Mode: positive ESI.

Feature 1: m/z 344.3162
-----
88.0764 -> I=999 (C4H10NO+)
344.3165 -> I=620 (C20H42NO3+ (precursor))
283.2631 -> I=390 (C18H35O2+ loss of C2H7NO)
106.0867 -> I=255 (C4H12NO2+)
59.0613 -> I=247
91.9301 -> I=113
89.0604 -> I=110
70.0660 -> I=101 (C4H8N+)
302.1463 -> I=79
71.0862 -> I=74 (C5H11+)
136.8898 -> I=62
107.1153 -> I=62
117.9853 -> I=60
95.0860 -> I=57 (C7H11+)
105.0343 -> I=56
84.9680 -> I=56
73.9309 -> I=51
57.0711 -> I=45 (C4H9+)
-----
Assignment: Ion C20H42NO3+, likely [M+H]+ of C20H41NO3; structure open. Class: Fatty Acyls. (p = 0.97). Retention 262 s.
Possible structures for C20H41NO3 [M+H]+ (probability): N,N-bis(2-hydroxyethyl)hexadecanamide, CCCCCCCCCCCCCCCC(=O)N(CCO)CCO 0.50 | 2-(2-hydroxyethylamino)ethyl hexadecanoate, CCCCCCCCCCCCCCCC(=O)OCCNCCO (in silico) 0.06 | not listed 0.44

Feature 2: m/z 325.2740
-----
69.0707 -> I=999 (C5H9+)
81.0707 -> I=896 (C6H9+)
95.0862 -> I=796 (C7H11+)
67.0550 -> I=648 (C5H7+)
293.2489 -> I=421 (C19H33O2+ loss of CH4O)
109.1018 -> I=399 (C8H13+)
325.2733 -> I=395 (C20H37O3+ (precursor))
123.1171 -> I=228 (C9H15+)
83.0861 -> I=213 (C6H11+)
137.1325 -> I=117 (C10H17+ loss of C10H20O3)
93.0705 -> I=111 (C7H9+)
55.0551 -> I=106 (C4H7+)
119.0859 -> I=101 (C9H11+)
135.1169 -> I=100 (C10H15+ loss of C10H22O3)
91.9326 -> I=99
107.0857 -> I=94 (C8H11+)
85.0653 -> I=82 (C5H9O+)
59.0501 -> I=80 (C3H7O+)
71.0499 -> I=74 (C4H7O+)
284.2953 -> I=73
79.0550 -> I=71 (C6H7+)
133.1019 -> I=70 (C10H13+ loss of C10H24O3)
137.0960 -> I=70 (C9H13O+ loss of C11H24O2)
163.1124 -> I=69 (C11H15O+ loss of C9H22O2)
147.1171 -> I=66 (C11H15+ loss of C9H22O3)
57.0707 -> I=63 (C4H9+)
121.1017 -> I=58 (C9H13+)
86.0970 -> I=58
227.1634 -> I=57
261.2210 -> I=53 (C18H29O+ loss of C2H8O2)
203.2385 -> I=51
141.1287 -> I=51 (C9H17O+ loss of C11H20O2)
181.1583 -> I=49 (C12H21O+ loss of C8H16O2)
139.0528 -> I=45
78.0071 -> I=44
79.1103 -> I=42
-----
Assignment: Composition C20H37O3+; not identified further. (p = 0.99). Retention 267 s.

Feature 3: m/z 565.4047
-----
133.0650 -> I=999 (C9H9O+)
203.1438 -> I=409 (C14H19O+)
59.0613 -> I=257
119.0859 -> I=163 (C9H11+)
105.0702 -> I=162
69.0705 -> I=159 (C5H9+)
91.9332 -> I=88
363.2681 -> I=69 (C26H35O+)
145.1019 -> I=59 (C11H13+)
159.1172 -> I=55 (C12H15+)
139.1126 -> I=48 (C9H15O+)
475.9877 -> I=47
175.1127 -> I=45
157.1011 -> I=44 (C12H13+)
215.1442 -> I=44 (C15H19O+)
191.1441 -> I=44 (C13H19O+)
95.0865 -> I=43 (C7H11+)
91.9283 -> I=42
147.1172 -> I=38
171.1165 -> I=34 (C13H15+)
-----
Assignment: C40H52O2, [M+H]+: Canthaxanthin (Euglenanone) or an isomer (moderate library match). CC(C=CC=C(C)C=CC1=C(C)C(=O)CCC1(C)C)=CC=CC=C(C)C=CC=C(C)C=CC1=C(C)C(=O)CCC1(C)C. Class: Lipids and lipid-like molecules > Prenol lipids. Retention 483 s.

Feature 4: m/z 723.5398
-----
723.5410 -> I=999 (C39H77N2NaO6P+ (precursor))
540.4757 -> I=890
86.0970 -> I=564 (C5H12N+)
146.9819 -> I=485
664.4671 -> I=473 (C36H68NNaO6P+ loss of C3H9N)
541.4803 -> I=147
665.4741 -> I=109
71.0737 -> I=63
500.4822 -> I=47
280.2639 -> I=43
60.0534 -> I=36
-----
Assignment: Lipid SM 34:2;O2 (C39H77N2O6P, [M+Na]+); chains and positions are not fixed. (p = 0.96). Retention 644 s.

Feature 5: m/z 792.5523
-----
184.0737 -> I=999
86.0972 -> I=263 (C5H12N+)
146.9820 -> I=158
91.9297 -> I=103
124.9999 -> I=92 (C2H6O4P+)
792.5511 -> I=79 (C45H79NO8P+ (precursor))
-----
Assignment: Ion formula probably C45H79NO8P+. Retention 713 s.

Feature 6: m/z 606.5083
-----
311.2586 -> I=999 (C19H35O3+)
95.0863 -> I=611 (C7H11+)
81.0707 -> I=552 (C6H9+)
335.2589 -> I=473 (C21H35O3+)
67.0550 -> I=454 (C5H7+)
69.0708 -> I=419 (C5H9+)
93.0705 -> I=381 (C7H9+)
83.0862 -> I=372 (C6H11+)
571.4738 -> I=312 (C37H63O4+ loss of H2O + NH3)
97.1019 -> I=303 (C7H13+)
91.9309 -> I=241
107.0861 -> I=230 (C8H11+)
109.1016 -> I=214 (C8H13+)
337.2729 -> I=210 (C21H37O3+)
261.2214 -> I=210 (C18H29O+)
135.1173 -> I=204 (C10H15+)
121.1018 -> I=195 (C9H13+)
57.0708 -> I=112 (C4H9+)
79.0551 -> I=107 (C6H7+)
71.0864 -> I=104 (C5H11+)
55.0552 -> I=95 (C4H7+)
243.2106 -> I=85 (C18H27+)
123.1176 -> I=78 (C9H15+)
57.0344 -> I=77 (C3H5O+)
91.0550 -> I=74 (C7H7+)
312.2608 -> I=71
149.1328 -> I=69 (C11H17+)
163.1480 -> I=66 (C12H19+)
111.1174 -> I=66 (C8H15+)
309.2441 -> I=64 (C19H33O3+)
572.4794 -> I=62
85.1017 -> I=51 (C6H13+)
300.3220 -> I=48
571.6954 -> I=48
387.7239 -> I=47
184.1525 -> I=44
-----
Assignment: Head-group and chain ions give diacylglycerol: DG 16:1_18:3, C37H64O5, [M+NH4]+. Retention 763 s.

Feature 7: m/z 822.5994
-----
184.0736 -> I=999
86.0971 -> I=184 (C5H12N+)
125.0002 -> I=111
822.6035 -> I=75 (C45H86NNaO8P+ (precursor))
185.0771 -> I=41
60.0817 -> I=38
-----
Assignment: Composition C45H86NNaO8P+; not identified further. Class: Glycerophospholipids. This ion alone may not settle the call. (p = 0.97). Retention 770 s.

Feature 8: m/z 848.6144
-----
184.0737 -> I=999
86.0972 -> I=228 (C5H12N+)
125.0003 -> I=118 (C2H6O4P+)
198.0898 -> I=97 (C6H17NO4P+)
185.0773 -> I=69
848.6224 -> I=50 (C49H87NO8P+ (precursor))
60.0818 -> I=37
91.9301 -> I=31
-----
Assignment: Composition C49H87NO8P+; not identified further. (p = 0.99). Retention 777 s.

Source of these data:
Sample origin: Homo sapiens
MS platform: Q-Exactive
Study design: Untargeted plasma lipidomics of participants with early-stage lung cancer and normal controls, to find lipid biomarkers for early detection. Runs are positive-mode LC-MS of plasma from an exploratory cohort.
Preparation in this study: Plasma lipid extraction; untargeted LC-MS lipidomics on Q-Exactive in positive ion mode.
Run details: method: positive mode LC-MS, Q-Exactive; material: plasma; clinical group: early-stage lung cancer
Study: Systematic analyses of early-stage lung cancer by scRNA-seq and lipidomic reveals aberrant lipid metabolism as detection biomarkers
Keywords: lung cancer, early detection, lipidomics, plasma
